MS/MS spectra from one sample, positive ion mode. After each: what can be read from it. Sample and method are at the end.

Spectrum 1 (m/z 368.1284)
- m/z:87.027 | intensity:7 | assignment:C4H7S+
- m/z:91.056 | intensity:16 | assignment:C7H7+
- m/z:100.041 | intensity:10 | assignment:C4H6NO2+
- m/z:105.035 | intensity:9 | assignment:C7H5O+
- m/z:106.066 | intensity:86 | assignment:C7H8N+
- m/z:114.038 | intensity:23 | assignment:C5H8NS+
- m/z:115.025 | intensity:9
- m/z:118.065 | intensity:11 | assignment:C8H8N+
- m/z:128.054 | intensity:53 | assignment:C6H10NS+
- m/z:130.067 | intensity:8 | assignment:C9H8N+
- m/z:132.080 | intensity:22 | assignment:C9H10N+
- m/z:134.061 | intensity:15 | assignment:C8H8NO+
- m/z:143.064 | intensity:8 | assignment:C6H11N2S+
- m/z:146.062 | intensity:8 | assignment:C6H12NOS+
- m/z:147.092 | intensity:41 | assignment:C9H11N2+
- m/z:148.077 | intensity:9 | assignment:C9H10NO+
- m/z:151.087 | intensity:8 | assignment:C8H11N2O+
- m/z:158.061 | intensity:9 | assignment:C10H8NO+
- m/z:160.043 | intensity:100 | assignment:C6H10NO2S+
- m/z:161.045 | intensity:8
- m/z:162.038 | intensity:8 | assignment:C9H8NS+
- m/z:164.069 | intensity:13 | assignment:C9H10NO2+
- m/z:174.059 | intensity:59 | assignment:C7H12NO2S+
- m/z:175.086 | intensity:39 | assignment:C10H11N2O+
- m/z:189.070 | intensity:53
- m/z:191.084 | intensity:9
- m/z:201.069 | intensity:8
- m/z:216.086 | intensity:29
- m/z:227.117 | intensity:16 | assignment:C14H15N2O+
- m/z:250.092 | intensity:9 | assignment:C13H16NO2S+
- m/z:261.106 | intensity:17 | assignment:C14H17N2OS+
- m/z:262.092 | intensity:18 | assignment:C14H16NO2S+
- m/z:279.118 | intensity:17 | assignment:C14H19N2O2S+
- m/z:307.113 | intensity:22 | assignment:C15H19N2O3S+
- m/z:324.141 | intensity:8 | assignment:C15H22N3O3S+
- m/z:366.139 | intensity:9
Which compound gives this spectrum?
Likely formula C16H21N3O5S ([M+H]+, ion C16H22N3O5S+). Class: Carboxylic acids and derivatives. Confidence 0.96. Observed at 72 s.
Structure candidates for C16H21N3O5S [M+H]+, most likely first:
  CC1(C)SC(C(NC(=O)C(N)c2ccccc2)C(=O)O)NC1C(=O)O (0.48)
  none of these (0.52)

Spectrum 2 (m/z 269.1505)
- m/z:95.061 | intensity:5 | assignment:C5H7N2+
- m/z:105.035 | intensity:7 | assignment:C7H5O+
- m/z:123.049 | intensity:8
- m/z:133.024 | intensity:5 | assignment:C3H5N2O4+
- m/z:139.040 | intensity:31 | assignment:C7H7O3+
- m/z:140.059 | intensity:26
- m/z:147.039 | intensity:5 | assignment:C4H7N2O4+
- m/z:149.062 | intensity:6 | assignment:C9H9O2+
- m/z:150.991 | intensity:5
- m/z:153.065 | intensity:5 | assignment:C7H9N2O2+
- m/z:174.030 | intensity:5
- m/z:179.002 | intensity:6
- m/z:192.039 | intensity:5
- m/z:215.026 | intensity:14
- m/z:223.032 | intensity:6
- m/z:223.147 | intensity:22 | assignment:C12H19N2O2+
- m/z:224.150 | intensity:10
- m/z:227.025 | intensity:7
- m/z:233.131 | intensity:8 | assignment:C13H17N2O2+
- m/z:235.144 | intensity:7
- m/z:245.031 | intensity:6
- m/z:251.139 | intensity:100 | assignment:C13H19N2O3+
- m/z:252.145 | intensity:19
- m/z:267.124 | intensity:5
- m/z:269.152 | intensity:35 | assignment:C13H21N2O4+ (precursor)
Which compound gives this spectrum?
Best formula C13H20N2O4 as [M+H]+; not identified further. Observed at 91 s.

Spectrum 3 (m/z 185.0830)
- m/z:68.998 | intensity:4
- m/z:79.019 | intensity:4 | assignment:C5H3O+
- m/z:84.023 | intensity:4
- m/z:85.031 | intensity:6
- m/z:93.036 | intensity:5
- m/z:94.044 | intensity:8
- m/z:95.014 | intensity:55 | assignment:C5H3O2+
- m/z:95.050 | intensity:9 | assignment:C6H7O+
- m/z:96.021 | intensity:6
- m/z:99.044 | intensity:11
- m/z:107.014 | intensity:4
- m/z:109.031 | intensity:11
- m/z:110.017 | intensity:4
- m/z:110.037 | intensity:59
- m/z:111.045 | intensity:41 | assignment:C6H7O2+
- m/z:112.048 | intensity:4
- m/z:113.963 | intensity:6
- m/z:121.041 | intensity:7
- m/z:123.006 | intensity:5
- m/z:124.054 | intensity:7
- m/z:125.025 | intensity:5 | assignment:C6H5O3+
- m/z:125.062 | intensity:100 | assignment:C7H9O2+
- m/z:126.063 | intensity:4
- m/z:127.040 | intensity:62 | assignment:C6H7O3+
- m/z:128.044 | intensity:6
- m/z:139.040 | intensity:92 | assignment:C7H7O3+
- m/z:140.045 | intensity:13
- m/z:141.056 | intensity:3 | assignment:C7H9O3+
- m/z:153.056 | intensity:47
- m/z:154.066 | intensity:43
- m/z:155.036 | intensity:19
- m/z:155.068 | intensity:7
- m/z:156.043 | intensity:5
- m/z:169.051 | intensity:3
- m/z:170.062 | intensity:6
- m/z:185.081 | intensity:6 | assignment:C9H13O4+ (precursor)
Best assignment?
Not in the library, but it fragments like 1,2,3-trimethoxybenzene (COc1cccc(OC)c1OC) offset by +15.9949 = +O. (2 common, 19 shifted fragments) Formula C9H12O4, [M+H]+. The formula is firmer than the structure. Observed at 136 s.

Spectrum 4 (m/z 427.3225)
- m/z:95.084 | intensity:6
- m/z:107.087 | intensity:9 | assignment:C8H11+
- m/z:109.102 | intensity:11 | assignment:C8H13+
- m/z:121.103 | intensity:12 | assignment:C9H13+
- m/z:123.116 | intensity:5 | assignment:C9H15+
- m/z:133.103 | intensity:4 | assignment:C10H13+
- m/z:135.119 | intensity:13 | assignment:C10H15+
- m/z:145.103 | intensity:6 | assignment:C11H13+
- m/z:147.118 | intensity:5 | assignment:C11H15+
- m/z:157.107 | intensity:5
- m/z:159.119 | intensity:7 | assignment:C12H15+
- m/z:161.098 | intensity:6 | assignment:C11H13O+
- m/z:175.114 | intensity:7
- m/z:180.991 | intensity:5
- m/z:187.108 | intensity:4
- m/z:191.181 | intensity:8 | assignment:C14H23+
- m/z:213.163 | intensity:5 | assignment:C16H21+
- m/z:243.178 | intensity:9
- m/z:287.206 | intensity:5
- m/z:289.182 | intensity:10 | assignment:C18H25O3+
- m/z:297.226 | intensity:5
- m/z:311.240 | intensity:12 | assignment:C22H31O+
- m/z:311.289 | intensity:7
- m/z:326.257 | intensity:8
- m/z:339.273 | intensity:18
- m/z:340.278 | intensity:26
- m/z:341.280 | intensity:8
- m/z:353.286 | intensity:5 | assignment:C25H37O+
- m/z:355.298 | intensity:5 | assignment:C25H39O+
- m/z:365.318 | intensity:4 | assignment:C27H41+
- m/z:381.319 | intensity:67 | assignment:C27H41O+
- m/z:382.321 | intensity:19
- m/z:409.309 | intensity:15 | assignment:C28H41O2+
- m/z:409.356 | intensity:5
- m/z:410.320 | intensity:7
- m/z:427.318 | intensity:100 | assignment:C28H43O3+ (precursor)
Which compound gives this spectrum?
Composition C28H43O3+; not identified further. Confidence 0.99. Observed at 487 s.
Structure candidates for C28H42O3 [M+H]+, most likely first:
  CC(=O)CC1CC2C3(C)CCCC(C)(C)C3CCC2(C)C2CC=C(C=O)C(C=O)C12C (0.05)
  CC1(C)CCCC2(C)C1CCC1(C)C3CCC4(C)CCC(C(=O)O)CC4C3=CC(=O)C12 (0.05)
  none of these (0.90)

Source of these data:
Sample origin: Homo sapiens
MS platform: maXis
Preparation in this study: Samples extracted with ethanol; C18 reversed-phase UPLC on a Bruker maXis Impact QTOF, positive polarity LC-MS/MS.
Sample metadata: material: feces; method: C18 RP-UPLC maXis Impact positive mode; clinical group: healthy late preterm infant
